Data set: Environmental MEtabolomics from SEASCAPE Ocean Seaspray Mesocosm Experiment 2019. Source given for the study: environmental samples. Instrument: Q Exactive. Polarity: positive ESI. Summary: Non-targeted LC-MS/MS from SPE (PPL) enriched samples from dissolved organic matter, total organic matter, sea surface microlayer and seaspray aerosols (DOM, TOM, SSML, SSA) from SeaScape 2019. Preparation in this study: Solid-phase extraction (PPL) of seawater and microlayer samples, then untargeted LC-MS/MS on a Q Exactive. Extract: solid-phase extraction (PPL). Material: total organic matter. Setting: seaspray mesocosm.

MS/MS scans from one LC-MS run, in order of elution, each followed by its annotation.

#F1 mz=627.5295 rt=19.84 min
ion at 369.311, 3
ion at 353.288, 5
ion at 352.283, 15
ion at 351.301, 8 (C21H39N2O2+)
ion at 334.294, 2
ion at 333.290, 8 (C21H37N2O+)
ion at 305.295, 2
ion at 159.076, 4
ion at 141.066, 3
ion at 133.097, 5 (C5H13N2O2+)
ion at 116.090, 7
ion at 116.070, 17 (C5H10NO2+)
ion at 115.087, 100 (C5H11N2O+)
ion at 113.071, 3
ion at 70.065, 23 (C4H8N+)
Result: C36H71N2O6+; most likely C36H70N2O6 as [M+H]+. No structure assigned. Class: Carboxylic acids and derivatives.

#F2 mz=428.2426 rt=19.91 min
ion at 428.243, 100 (C25H34NO5+ precursor)
ion at 410.233, 8 (C25H32NO4+ loss of H2O)
ion at 396.217, 26 (C24H30NO4+ loss of CH4O)
ion at 378.206, 22 (C24H28NO3+ loss of CH6O2)
ion at 354.207, 4 (C22H28NO3+ loss of C3H6O2)
ion at 332.200, 7 (C23H26NO+ loss of C2H8O4)
ion at 272.092, 9 (C15H14NO4+)
ion at 260.092, 7 (C14H14NO4+)
ion at 258.076, 19 (C14H12NO4+)
ion at 246.077, 4 (C13H12NO4+)
ion at 238.070, 9 (C11H12NO5+)
ion at 236.055, 43 (C11H10NO5+)
ion at 220.061, 4 (C11H10NO4+)
ion at 206.045, 10 (C10H8NO4+)
ion at 191.179, 39 (C14H23+)
ion at 177.164, 4 (C13H21+)
ion at 166.050, 4 (C8H8NO3+)
ion at 163.148, 4 (C12H19+)
ion at 137.133, 7 (C10H17+)
ion at 121.101, 5 (C9H13+)
ion at 109.101, 4 (C8H13+)
ion at 95.085, 5 (C7H11+)
Result: Composition C25H34NO5+; not identified further.

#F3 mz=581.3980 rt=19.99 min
ion at 563.392, 39
ion at 355.243, 46
ion at 277.195, 100 (C21H25+)
ion at 251.180, 39 (C19H23+)
ion at 221.154, 43 (C14H21O2+)
ion at 211.148, 33 (C16H19+)
ion at 209.132, 41 (C16H17+)
ion at 207.139, 39 (C13H19O2+)
ion at 197.133, 36
ion at 179.107, 43 (C11H15O2+)
ion at 165.091, 42 (C10H13O2+)
ion at 161.096, 65 (C11H13O+)
ion at 157.101, 46 (C12H13+)
ion at 151.111, 55 (C10H15O+)
ion at 141.055, 57 (C7H9O3+)
ion at 137.096, 48 (C9H13O+)
ion at 133.101, 90 (C10H13+)
ion at 121.101, 44 (C9H13+)
ion at 119.085, 69 (C9H11+)
ion at 113.059, 44 (C6H9O2+)
ion at 109.101, 49 (C8H13+)
ion at 107.085, 46 (C8H11+)
Result: Composition C40H53O3+; not identified further. Another ion of the same compound would help confirm this.

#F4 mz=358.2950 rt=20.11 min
ion at 280.263, 6 (C18H34NO+ loss of C2H6O3)
ion at 233.227, 4 (C17H29+)
ion at 163.148, 2
ion at 149.132, 3
ion at 135.117, 7 (C10H15+)
ion at 123.117, 2
ion at 121.101, 9 (C9H13+)
ion at 111.116, 3
ion at 109.101, 3
ion at 107.086, 3
ion at 97.101, 6 (C7H13+)
ion at 95.085, 5 (C7H11+)
ion at 93.069, 3
ion at 90.055, 100 (C3H8NO2+)
ion at 88.039, 3
ion at 83.085, 5 (C6H11+)
ion at 81.070, 4
ion at 69.070, 4
Result: Composition C20H40NO4+; not identified further. Class: Carboxylic acids and derivatives.

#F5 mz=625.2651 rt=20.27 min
ion at 589.264, 11
ion at 579.278, 13
ion at 566.268, 6
ion at 565.263, 8
ion at 551.269, 7
ion at 547.232, 20 (C33H31N4O4+ loss of C2H6O3)
ion at 537.253, 10
ion at 529.221, 15
ion at 519.239, 18 (C32H31N4O3+)
ion at 518.231, 8 (C34H32NO4+)
ion at 513.228, 22
ion at 505.222, 11
ion at 504.215, 8
ion at 503.247, 7
ion at 501.228, 37
ion at 487.212, 100
ion at 486.202, 10 (C28H28N3O5+)
ion at 478.236, 10
ion at 477.227, 20
ion at 476.232, 6 (C31H30N3O2+)
ion at 459.217, 13
ion at 115.086, 20 (C5H11N2O+)
Result: C35H37N4O7+; most likely C35H36N4O7 as [M+H]+. No structure assigned. Class: Tetrapyrroles and derivatives.

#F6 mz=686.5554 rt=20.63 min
ion at 598.564, 11
ion at 496.444, 15
ion at 495.455, 49
ion at 459.350, 28
ion at 458.347, 100 (C25H48NO6+)
ion at 255.232, 20 (C16H31O2+)
ion at 211.205, 25 (C14H27O+)
ion at 192.123, 62 (C8H18NO4+)
ion at 160.097, 14 (C7H14NO3+)
ion at 137.133, 7 (C10H17+)
ion at 132.102, 7 (C6H14NO2+)
ion at 123.117, 14 (C9H15+)
ion at 111.117, 9 (C8H15+)
ion at 109.101, 18 (C8H13+)
ion at 104.107, 89 (C5H14NO+)
ion at 97.101, 11 (C7H13+)
ion at 95.085, 29 (C7H11+)
ion at 85.101, 19 (C6H13+)
ion at 81.070, 15 (C6H9+)
ion at 72.081, 16 (C4H10N+)
ion at 71.085, 21 (C5H11+)
ion at 57.070, 11 (C4H9+)
Result: Composition C39H76NO8+; not identified further.

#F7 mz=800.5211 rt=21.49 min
ion at 184.073, 100 (C5H15NO4P+)
ion at 125.000, 17 (C2H6O4P+)
ion at 104.107, 13 (C5H14NO+)
ion at 86.096, 27 (C5H12N+)
Result: C46H75NO8P+; most likely C46H74NO8P as [M+H]+. No structure assigned. Class: Glycerophospholipids.

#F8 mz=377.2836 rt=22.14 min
ion at 377.284, 100 (C27H37O+ precursor)
ion at 362.259, 10 (C26H34O+•)
ion at 359.273, 3 (C27H35+ loss of H2O)
ion at 333.258, 14 (C25H33+ loss of C2H4O)
ion at 319.241, 4 (C24H31+ loss of C3H6O)
ion at 306.198, 3 (C22H26O+•)
ion at 293.190, 2 (C21H25O+ loss of C6H12)
ion at 279.175, 2 (C20H23O+ loss of C7H14)
ion at 265.158, 10 (C19H21O+)
ion at 264.151, 2 (C19H20O+•)
ion at 253.194, 1 (C19H25+)
ion at 249.164, 2 (C19H21+)
ion at 247.147, 4 (C19H19+)
ion at 235.148, 2 (C18H19+)
ion at 221.132, 2 (C17H17+)
ion at 173.096, 6 (C12H13O+)
ion at 171.080, 1 (C12H11O+)
ion at 169.101, 1 (C13H13+)
ion at 157.101, 2 (C12H13+)
ion at 155.085, 2 (C12H11+)
ion at 109.101, 1 (C8H13+)
ion at 107.085, 2 (C8H11+)
Result: Composition C27H37O+; not identified further.
